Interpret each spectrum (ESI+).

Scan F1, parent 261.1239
mz=107.0492 int=78 C7H7O+
mz=113.0711 int=9 C5H9N2O+
mz=115.0867 int=6
mz=119.0493 int=7 C8H7O+
mz=136.0759 int=510 C8H10NO+
mz=137.0791 int=20
mz=147.0442 int=39 C9H7O2+
mz=154.0740 int=17
mz=155.0817 int=91 C7H11N2O2+
mz=188.1072 int=12 C12H14NO+
mz=216.1023 int=5
mz=233.1288 int=105 C13H17N2O2+
mz=234.1324 int=8
mz=261.1238 int=999 C14H17N2O3+ (precursor)
Interpretation: [M+H]+ of C14H16N2O3. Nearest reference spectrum cyclo(tyrosyl-prolyl), O=C1NC(Cc2ccc(O)cc2)C(=O)N2CCCC12; the fit is partial, so an isomer is as likely. Eluted at 93 s.

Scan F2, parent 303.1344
mz=130.0652 int=14
mz=144.1020 int=24
mz=156.0813 int=22
mz=195.0919 int=208 C13H11N2+
mz=196.0954 int=12
mz=207.0920 int=24
mz=225.1023 int=13
mz=245.0924 int=52 C13H13N2O3+
mz=257.0923 int=44 C14H13N2O3+
mz=267.1131 int=28
mz=285.1238 int=999 C16H17N2O3+
mz=286.1274 int=96
mz=303.1343 int=573 C16H19N2O4+ (precursor)
Interpretation: Ion formula C16H19N2O4+; adduct and structure open. Eluted at 107 s.
Chance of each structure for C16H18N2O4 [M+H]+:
- Aspergillspin B, OCC(O)C(O)CC(O)c1nccc2c1[nH]c1ccccc12 39%
- other 61%

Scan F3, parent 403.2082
mz=100.0759 int=46 C5H10NO+
mz=116.0708 int=75 C5H10NO2+
mz=195.1496 int=41 C11H19N2O+
mz=196.0971 int=57 C10H14NO3+
mz=200.1283 int=77 C10H18NO3+
mz=208.0972 int=80 C11H14NO3+
mz=216.0869 int=86 C9H14NO5+
mz=226.1078 int=102 C11H16NO4+
mz=228.1234 int=85 C11H18NO4+
mz=241.1551 int=177 C12H21N2O3+
mz=244.1184 int=845 C11H18NO5+
mz=245.1223 int=56
mz=251.1393 int=61 C13H19N2O3+
mz=272.1131 int=50 C12H18NO6+
mz=273.1603 int=34
mz=319.1658 int=443 C17H23N2O4+
mz=320.1694 int=53
mz=337.1765 int=37 C17H25N2O5+
mz=349.1766 int=97 C18H25N2O5+
mz=367.1872 int=206 C18H27N2O6+
mz=385.1976 int=209 C18H29N2O7+
mz=403.2085 int=999 C18H31N2O8+ (precursor)
Interpretation: Likely formula C18H30N2O8 ([M+H]+, ion C18H31N2O8+). Eluted at 117 s.

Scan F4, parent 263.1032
mz=116.0708 int=43 C5H10NO2+
mz=120.0810 int=29
mz=130.0653 int=62 C9H8N+
mz=157.0763 int=999 C10H9N2+
mz=158.0603 int=70 C10H8NO+
mz=158.0795 int=46
mz=175.0869 int=404 C10H11N2O+
mz=176.0901 int=18
mz=199.0868 int=31
mz=203.0817 int=313 C11H11N2O2+
mz=204.0658 int=12
mz=204.0854 int=18
mz=217.0975 int=89 C12H13N2O2+
mz=221.0925 int=368 C11H13N2O3+
mz=222.0960 int=21
mz=245.0925 int=123 C13H13N2O3+
mz=263.1035 int=37 C13H15N2O4+ (precursor)
Interpretation: Likely formula C13H14N2O4 ([M+H]+, ion C13H15N2O4+). Eluted at 118 s.
Chance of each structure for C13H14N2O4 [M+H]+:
- CC(=O)N1C(C(=O)O)CC2(O)c3ccccc3NC12 40%
- 2-acetamido-3-(2-oxo-1,3-dihydroindol-3-yl)propanoic acid, CC(=O)NC(CC1C(=O)Nc2ccccc21)C(=O)O 16%
- other 44%

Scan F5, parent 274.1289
mz=114.0551 int=49 C5H8NO2+
mz=114.0915 int=187 C6H12NO+
mz=126.0551 int=30
mz=128.1071 int=25
mz=132.1021 int=70 C6H14NO2+
mz=142.0865 int=52 C7H12NO2+
mz=144.1021 int=25
mz=154.0502 int=23
mz=160.0607 int=49 C6H10NO4+
mz=160.0971 int=86 C7H14NO3+
mz=164.1073 int=41 C10H14NO+
mz=182.1179 int=656 C10H16NO2+
mz=183.1211 int=38
mz=200.1283 int=140 C10H18NO3+
mz=210.1128 int=217 C11H16NO3+
mz=211.0457 int=23
mz=228.1234 int=999 C11H18NO4+
mz=229.1261 int=54
mz=246.1341 int=33
mz=256.0983 int=26
mz=256.1183 int=172 C12H18NO5+
mz=274.1290 int=366 C12H20NO6+ (precursor)
Interpretation: Likely formula C12H19NO6 ([M+H]+, ion C12H20NO6+). Eluted at 120 s.

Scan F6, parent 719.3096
mz=102.0550 int=124 C4H8NO2+
mz=132.1020 int=247 C6H14NO2+
mz=215.1029 int=277
mz=217.0822 int=246
mz=229.1191 int=120
mz=231.0616 int=310
mz=241.0823 int=276
mz=243.1342 int=512
mz=245.0772 int=999
mz=259.0929 int=432
mz=330.1300 int=788 C13H20N3O7+
mz=340.1508 int=117 C15H22N3O6+
mz=356.1092 int=223 C14H18N3O8+
mz=358.1616 int=168 C15H24N3O7+
mz=360.1042 int=466 C13H18N3O9+
mz=374.1198 int=550 C14H20N3O9+
mz=413.1682 int=151
mz=431.1782 int=148
mz=441.1626 int=123
mz=459.1730 int=256
mz=471.1360 int=189
mz=489.1468 int=363 C18H25N4O12+
Interpretation: Likely formula C29H46N6O15 ([M+H]+, ion C29H47N6O15+). Eluted at 129 s.

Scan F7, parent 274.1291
mz=114.0552 int=33 C5H8NO2+
mz=114.0915 int=135
mz=116.0708 int=65
mz=126.0551 int=33
mz=128.1071 int=36
mz=132.1021 int=36
mz=142.0501 int=27
mz=142.0865 int=55 C7H12NO2+
mz=154.0500 int=38
mz=160.0607 int=55 C6H10NO4+
mz=160.0971 int=97
mz=164.1073 int=50 C10H14NO+
mz=182.1179 int=714 C10H16NO2+
mz=183.1212 int=40
mz=200.1284 int=184 C10H18NO3+
mz=210.1128 int=204 C11H16NO3+
mz=228.1234 int=999 C11H18NO4+
mz=229.1267 int=63
mz=246.1340 int=31
mz=255.1132 int=45
mz=256.1182 int=180
mz=274.1289 int=307 C12H20NO6+ (precursor)
Interpretation: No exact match. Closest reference: a known compound, CCC(NC(CC(=O)O)C(=O)O)C(=O)O ([M+H]+ 220.0816), shifted by +54.0470 (+C4H6). That gives C12H19NO6 ([M+H]+). The formula is firmer than the structure. Eluted at 131 s.

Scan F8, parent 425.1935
mz=116.0708 int=171 C5H10NO2+
mz=120.0809 int=51 C8H10N+
mz=128.1071 int=24
mz=194.0816 int=27
mz=195.1132 int=48 C10H15N2O2+
mz=198.0912 int=36
mz=213.1237 int=207 C10H17N2O3+
mz=228.1021 int=23
mz=244.0971 int=46 C14H14NO3+
mz=246.1128 int=35
mz=263.1395 int=176 C14H19N2O3+
mz=264.1235 int=111 C14H18NO4+
mz=277.1528 int=42
mz=289.1554 int=25
mz=293.1167 int=25
mz=294.1205 int=37
mz=341.1502 int=999 C19H21N2O4+
mz=342.1538 int=143
mz=371.1604 int=83 C20H23N2O5+
mz=389.1714 int=753 C20H25N2O6+
mz=390.1751 int=106
mz=407.1830 int=80 C20H27N2O7+
Interpretation: Likely formula C20H28N2O8 ([M+H]+, ion C20H29N2O8+). Eluted at 132 s.
Chance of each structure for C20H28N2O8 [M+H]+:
- O=C(CNC(Cc1ccccc1)C(=O)N1CCCC1C(=O)O)C(O)C(O)C(O)CO (in silico) 16%
- O=C(O)C1CCCN1C(=O)C(Cc1ccccc1)NCC1(O)OC(CO)C(O)C1O (in silico) 3%
- other 81%

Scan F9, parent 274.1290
mz=114.0551 int=54 C5H8NO2+
mz=114.0915 int=218
mz=126.0551 int=30
mz=128.1071 int=29
mz=132.1021 int=48
mz=142.0501 int=42
mz=142.0864 int=74 C7H12NO2+
mz=154.0500 int=53
mz=160.0607 int=99 C6H10NO4+
mz=160.0970 int=86
mz=164.1073 int=48 C10H14NO+
mz=182.1178 int=752 C10H16NO2+
mz=183.1212 int=45
mz=200.1283 int=258 C10H18NO3+
mz=202.1438 int=27
mz=210.1127 int=193 C11H16NO3+
mz=211.1443 int=68
mz=228.1234 int=999 C11H18NO4+
mz=229.1266 int=70
mz=246.1339 int=27
mz=256.1182 int=163
mz=274.1289 int=303 C12H20NO6+ (precursor)
Interpretation: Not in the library, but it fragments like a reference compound (CCC(NC(CC(=O)O)C(=O)O)C(=O)O) offset by +54.0470 = +C4H6. So [M+H]+ of C12H19NO6. The formula is firmer than the structure. Eluted at 136 s.

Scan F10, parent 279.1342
mz=120.0810 int=80 C8H10N+
mz=122.0602 int=284 C7H8NO+
mz=128.0708 int=157 C6H10NO2+
mz=134.0966 int=227 C9H12N+
mz=146.0966 int=220 C10H12N+
mz=148.0759 int=109 C9H10NO+
mz=148.1123 int=519 C10H14N+
mz=158.0967 int=96 C11H12N+
mz=161.1076 int=82 C10H13N2+
mz=163.1232 int=103 C10H15N2+
mz=170.0815 int=65 C8H12NO3+
mz=174.0917 int=87 C11H12NO+
mz=175.1232 int=999 C11H15N2+
mz=176.1073 int=65 C11H14NO+
mz=176.1266 int=65
mz=191.1181 int=262 C11H15N2O+
mz=192.1021 int=253 C11H14NO2+
mz=209.1288 int=106 C11H17N2O2+
mz=219.1132 int=177 C12H15N2O2+
mz=237.1236 int=269 C12H17N2O3+
mz=239.1393 int=72
mz=251.1394 int=82 C13H19N2O3+
Interpretation: Best ion formula, uncertain: C14H19N2O4+. Eluted at 140 s.

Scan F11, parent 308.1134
mz=108.0445 int=27
mz=120.0809 int=126 C8H10N+
mz=130.0653 int=37
mz=132.0809 int=37
mz=148.0759 int=193 C9H10NO+
mz=156.0811 int=40
mz=160.0608 int=23
mz=166.0865 int=96 C9H12NO2+
mz=175.0868 int=32
mz=176.0709 int=48 C10H10NO2+
mz=178.0865 int=45 C10H12NO2+
mz=194.0814 int=82 C10H12NO3+
mz=198.0916 int=102 C13H12NO+
mz=216.1022 int=633 C13H14NO2+
mz=217.1057 int=47
mz=234.1128 int=148 C13H16NO3+
mz=244.0971 int=162 C14H14NO3+
mz=247.0869 int=64
mz=262.1078 int=999 C14H16NO4+
mz=263.1113 int=92
mz=280.1191 int=30
mz=290.1028 int=121 C15H16NO5+
Interpretation: Likely formula C15H17NO6 ([M+H]+, ion C15H18NO6+). Eluted at 146 s.

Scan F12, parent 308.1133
mz=114.0916 int=126 C6H12NO+
mz=120.0810 int=118 C8H10N+
mz=130.0654 int=46 C9H8N+
mz=132.0810 int=37
mz=148.0759 int=183 C9H10NO+
mz=156.0811 int=41 C11H10N+
mz=166.0865 int=113 C9H12NO2+
mz=176.0709 int=90 C10H10NO2+
mz=178.0866 int=41 C10H12NO2+
mz=194.0815 int=82 C10H12NO3+
mz=196.0972 int=46 C10H14NO3+
mz=198.0916 int=94 C13H12NO+
mz=208.0972 int=38
mz=216.1024 int=639 C13H14NO2+
mz=217.1060 int=50
mz=234.1129 int=180 C13H16NO3+
mz=244.0973 int=181 C14H14NO3+
mz=245.1288 int=56
mz=262.1078 int=999 C14H16NO4+
mz=263.1113 int=108
mz=290.1027 int=104 C15H16NO5+
mz=308.1134 int=143 C15H18NO6+ (precursor)
Interpretation: Likely formula C15H17NO6 ([M+H]+, ion C15H18NO6+). Eluted at 152 s.

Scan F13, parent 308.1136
mz=114.0915 int=217 C6H12NO+
mz=120.0810 int=135 C8H10N+
mz=130.0654 int=42 C9H8N+
mz=132.0809 int=35
mz=148.0759 int=169 C9H10NO+
mz=156.0811 int=45 C11H10N+
mz=160.0607 int=47 C6H10NO4+
mz=166.0865 int=94 C9H12NO2+
mz=176.0709 int=49 C10H10NO2+
mz=178.0865 int=40
mz=194.0815 int=97 C10H12NO3+
mz=198.0916 int=98 C13H12NO+
mz=208.0972 int=53 C11H14NO3+
mz=216.1023 int=630 C13H14NO2+
mz=217.1059 int=40
mz=234.1128 int=209 C13H16NO3+
mz=244.0972 int=165 C14H14NO3+
mz=262.1078 int=999 C14H16NO4+
mz=263.1114 int=83
mz=280.1184 int=35
mz=290.1027 int=100 C15H16NO5+
mz=308.1141 int=165 C15H18NO6+ (precursor)
Interpretation: Likely formula C15H17NO6 ([M+H]+, ion C15H18NO6+). Eluted at 157 s.

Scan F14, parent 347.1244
mz=114.0916 int=106 C6H12NO+
mz=130.0653 int=140 C9H8N+
mz=146.0603 int=193 C9H8NO+
mz=187.0867 int=115 C11H11N2O+
mz=188.0709 int=978 C11H10NO2+
mz=195.0920 int=99 C13H11N2+
mz=196.0759 int=141 C13H10NO+
mz=215.0820 int=101 C12H11N2O2+
mz=223.0869 int=93 C14H11N2O+
mz=229.0975 int=101 C13H13N2O2+
mz=237.1025 int=83 C15H13N2O+
mz=241.0975 int=999 C14H13N2O2+
mz=265.0976 int=145 C16H13N2O2+
mz=269.0924 int=84 C15H13N2O3+
mz=274.1053 int=170
mz=283.1082 int=491 C16H15N2O3+
mz=287.1030 int=121 C15H15N2O4+
mz=301.1187 int=244 C16H17N2O4+
mz=311.1031 int=154 C17H15N2O4+
mz=320.1114 int=85 C16H18NO6+
mz=329.1156 int=67
mz=330.0956 int=120 C17H16NO6+
Interpretation: Likely formula C17H18N2O6 ([M+H]+, ion C17H19N2O6+). Eluted at 162 s.

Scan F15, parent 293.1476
mz=120.0809 int=9
mz=121.0651 int=6
mz=123.0806 int=9
mz=130.0653 int=8
mz=131.0705 int=6
mz=138.0528 int=189 C5H9NNaO2+
mz=161.0146 int=6
mz=166.0866 int=6
mz=169.0865 int=6
mz=172.0396 int=9
mz=188.0711 int=10
mz=193.1061 int=8
mz=196.0947 int=428 C8H15NNaO3+
mz=197.0984 int=13
mz=233.1286 int=5
mz=234.1127 int=8
mz=246.1129 int=9
mz=247.1184 int=5
mz=247.1450 int=8
mz=274.1078 int=7
mz=275.0489 int=25
mz=293.1477 int=999 C13H22N2NaO4+ (precursor)
Interpretation: Likely formula C13H22N2O4 ([M+Na]+, ion C13H22N2NaO4+). Eluted at 169 s.
Chance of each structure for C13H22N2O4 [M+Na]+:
- CCC(C)C(NC(C)=O)C(=O)N1CCCC1C(=O)O (in silico) 6%
- CC(=O)NC(CC(C)C)C(=O)N1CCCC1C(=O)O 4%
- other 90%

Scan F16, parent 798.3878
mz=116.0708 int=121 C5H10NO2+
mz=199.1079 int=130 C9H15N2O3+
mz=215.1394 int=48 C10H19N2O3+
mz=227.1030 int=854
mz=228.1066 int=50
mz=243.1343 int=179
mz=312.1920 int=46
mz=338.1350 int=68
mz=340.1873 int=645
mz=341.1906 int=57
mz=441.1989 int=100
mz=441.2350 int=190
mz=451.2191 int=42
mz=455.2145 int=86
mz=469.2301 int=999
mz=470.2333 int=110
mz=526.2877 int=65
mz=538.2521 int=73
mz=554.2829 int=93
mz=584.2555 int=79
mz=584.2944 int=132
mz=655.3290 int=42
Interpretation: Likely formula C35H55N7O14 ([M+H]+, ion C35H56N7O14+). Eluted at 172 s.

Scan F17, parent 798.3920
mz=116.0708 int=112 C5H10NO2+
mz=183.1495 int=170 C10H19N2O+
mz=187.1445 int=139 C9H19N2O2+
mz=199.1080 int=73 C9H15N2O3+
mz=211.1444 int=253 C11H19N2O2+
mz=215.1394 int=133 C10H19N2O3+
mz=227.1030 int=652
mz=243.1343 int=255
mz=245.1134 int=74
mz=294.1817 int=65 C15H24N3O3+
mz=312.1920 int=72
mz=340.1873 int=999
mz=341.1908 int=78
mz=423.2239 int=92
mz=441.2347 int=152
mz=451.2195 int=58
mz=455.2499 int=266
mz=469.2299 int=546
mz=536.3077 int=65
mz=584.2968 int=75 C31H42N3O8+
mz=665.3531 int=63
mz=683.3669 int=87
Interpretation: Likely formula C35H55N7O14 ([M+H]+, ion C35H56N7O14+). Eluted at 174 s.

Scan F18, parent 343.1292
mz=115.0542 int=27
mz=116.0707 int=24
mz=147.0681 int=361 C9H9NO+•
mz=150.0551 int=27
mz=156.0811 int=79 C11H10N+
mz=165.0788 int=57
mz=170.0603 int=217 C11H8NO+
mz=178.0503 int=31
mz=180.0659 int=29
mz=184.0760 int=682 C12H10NO+
mz=185.0794 int=34
mz=202.0864 int=237 C12H12NO2+
mz=212.0709 int=999 C13H10NO2+
mz=213.0749 int=84
mz=214.0872 int=25
mz=225.1026 int=80 C14H13N2O+
mz=230.0815 int=589 C13H12NO3+
mz=231.0848 int=38
mz=297.1232 int=25
mz=307.1082 int=68 C18H15N2O3+
mz=325.1188 int=166 C18H17N2O4+
mz=343.1293 int=383 C18H19N2O5+ (precursor)
Interpretation: Formula C18H18N2O5 ([M+H]+), rings plus double bonds: 11. No structure assigned. Eluted at 181 s.

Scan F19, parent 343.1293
mz=147.0680 int=387 C9H9NO+•
mz=150.0552 int=48 C8H8NO2+
mz=156.0811 int=93 C11H10N+
mz=165.0787 int=55
mz=170.0603 int=207 C11H8NO+
mz=178.0502 int=56 C9H8NO3+
mz=184.0759 int=741 C12H10NO+
mz=185.0790 int=33
mz=186.0919 int=43 C12H12NO+
mz=202.0864 int=231 C12H12NO2+
mz=212.0709 int=999 C13H10NO2+
mz=213.0779 int=85
mz=214.0867 int=53 C13H12NO2+
mz=225.1026 int=80 C14H13N2O+
mz=230.0815 int=494 C13H12NO3+
mz=230.1390 int=342
mz=231.0849 int=45
mz=240.1962 int=34
mz=297.1229 int=41 C17H17N2O3+
mz=307.1081 int=82 C18H15N2O3+
mz=325.1187 int=185 C18H17N2O4+
mz=343.1294 int=686 C18H19N2O5+ (precursor)
Interpretation: Best formula C18H18N2O5 as [M+H]+; not identified further. Eluted at 191 s.

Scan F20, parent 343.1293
mz=116.0708 int=67 C5H10NO2+
mz=147.0681 int=362 C9H9NO+•
mz=156.0811 int=95 C11H10N+
mz=165.0788 int=52
mz=170.0603 int=234 C11H8NO+
mz=178.0501 int=54 C9H8NO3+
mz=184.0760 int=716 C12H10NO+
mz=184.0971 int=90 C9H14NO3+
mz=185.0782 int=47
mz=202.0865 int=219 C12H12NO2+
mz=211.1081 int=128 C10H15N2O3+
mz=212.0709 int=999 C13H10NO2+
mz=213.0759 int=72
mz=214.0868 int=47 C13H12NO2+
mz=225.1026 int=79 C14H13N2O+
mz=230.0815 int=509 C13H12NO3+
mz=230.1391 int=227
mz=270.0587 int=54
mz=297.1235 int=46 C17H17N2O3+
mz=307.1081 int=85 C18H15N2O3+
mz=325.1189 int=169 C18H17N2O4+
mz=343.1294 int=670 C18H19N2O5+ (precursor)
Interpretation: Best formula C18H18N2O5 as [M+H]+; not identified further. Eluted at 197 s.

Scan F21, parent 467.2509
mz=102.0551 int=25
mz=114.0915 int=29
mz=116.0708 int=11
mz=131.0817 int=17
mz=142.0865 int=28
mz=144.0657 int=42 C6H10NO3+
mz=155.1181 int=47 C8H15N2O+
mz=172.0607 int=41 C7H10NO4+
mz=183.1131 int=85 C9H15N2O2+
mz=185.1287 int=144 C9H17N2O2+
mz=195.1131 int=12
mz=223.1082 int=48 C11H15N2O3+
mz=237.1235 int=20
mz=265.1186 int=72 C13H17N2O4+
mz=279.1707 int=107 C15H23N2O3+
mz=283.1293 int=999 C13H19N2O5+
mz=284.1328 int=74
mz=296.1973 int=103 C15H26N3O3+
mz=354.1665 int=169 C16H24N3O6+
mz=355.1699 int=18
mz=449.2399 int=14
mz=467.2512 int=128 C22H35N4O7+ (precursor)
Interpretation: Ion formula C22H35N4O7+; adduct and structure open. Eluted at 198 s.

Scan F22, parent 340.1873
mz=130.0649 int=15
mz=138.0915 int=50 C8H12NO+
mz=164.0706 int=28
mz=165.0661 int=36
mz=165.1022 int=24
mz=181.0974 int=302 C9H13N2O2+
mz=193.0971 int=14
mz=243.1339 int=16
mz=277.1549 int=54 C15H21N2O3+
mz=278.0927 int=71
mz=279.1341 int=14
mz=294.1816 int=239 C15H24N3O3+
mz=295.1191 int=18
mz=295.1847 int=20
mz=296.1609 int=62 C14H22N3O4+
mz=297.1810 int=17
mz=305.1508 int=20
mz=308.1287 int=23
mz=322.1763 int=23
mz=323.1606 int=999 C16H23N2O5+
mz=324.1641 int=82
mz=340.1872 int=484 C16H26N3O5+ (precursor)
Interpretation: Likely formula C16H25N3O5 ([M+H]+, ion C16H26N3O5+). Eluted at 207 s.

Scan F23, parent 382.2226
mz=128.0705 int=17
mz=212.0921 int=23
mz=304.1911 int=134 C18H26NO3+
mz=305.1950 int=11
mz=320.1850 int=15
mz=364.2123 int=999 C20H30NO5+
mz=365.2155 int=107
mz=382.2201 int=13 C20H32NO6+ (precursor)
Interpretation: Ion formula C20H32NO6+; adduct and structure open. Eluted at 211 s.

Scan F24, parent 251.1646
mz=107.0857 int=51 C8H11+
mz=111.0078 int=69 C5H3O3+
mz=121.1013 int=35 C9H13+
mz=125.0963 int=36 C8H13O+
mz=127.0391 int=116 C6H7O3+
mz=135.0806 int=27 C9H11O+
mz=139.0391 int=235 C7H7O3+
mz=149.0963 int=36 C10H13O+
mz=149.1327 int=69 C11H17+
mz=153.0912 int=36 C9H13O2+
mz=163.1483 int=80 C12H19+
mz=167.0705 int=37 C9H11O3+
mz=173.1327 int=74 C13H17+
mz=181.0861 int=80 C10H13O3+
mz=191.1432 int=102 C13H19O+
mz=195.1017 int=126 C11H15O3+
mz=205.1589 int=36 C14H21O+
mz=209.1175 int=81 C12H17O3+
mz=209.1538 int=221 C13H21O2+
mz=227.1644 int=53
mz=233.1539 int=44 C15H21O2+
mz=251.1644 int=999 C15H23O3+ (precursor)
Interpretation: Ion formula C15H23O3+; adduct and structure open. Eluted at 288 s.

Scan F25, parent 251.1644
mz=107.0857 int=78 C8H11+
mz=111.0078 int=103 C5H3O3+
mz=121.1013 int=60 C9H13+
mz=125.0962 int=46 C8H13O+
mz=127.0391 int=190 C6H7O3+
mz=139.0391 int=356 C7H7O3+
mz=149.0963 int=48 C10H13O+
mz=149.1327 int=105 C11H17+
mz=153.0913 int=50 C9H13O2+
mz=163.1484 int=96 C12H19+
mz=167.0705 int=47 C9H11O3+
mz=173.1328 int=89 C13H17+
mz=181.0861 int=116 C10H13O3+
mz=191.1432 int=146 C13H19O+
mz=195.1018 int=158 C11H15O3+
mz=205.1591 int=44 C14H21O+
mz=209.1175 int=97 C12H17O3+
mz=209.1539 int=283 C13H21O2+
mz=211.1444 int=42
mz=227.1644 int=47
mz=233.1539 int=49 C15H21O2+
mz=251.1645 int=999 C15H23O3+ (precursor)
Interpretation: Ion formula C15H23O3+; adduct and structure open. Eluted at 298 s.

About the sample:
Organism: Streptomyces sp.
MS platform: Q Exactive
Medium: ISP-2 agar
Method: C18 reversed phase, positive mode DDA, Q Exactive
Time: 14 days
Extract: methanol
Material: culture extract
Project: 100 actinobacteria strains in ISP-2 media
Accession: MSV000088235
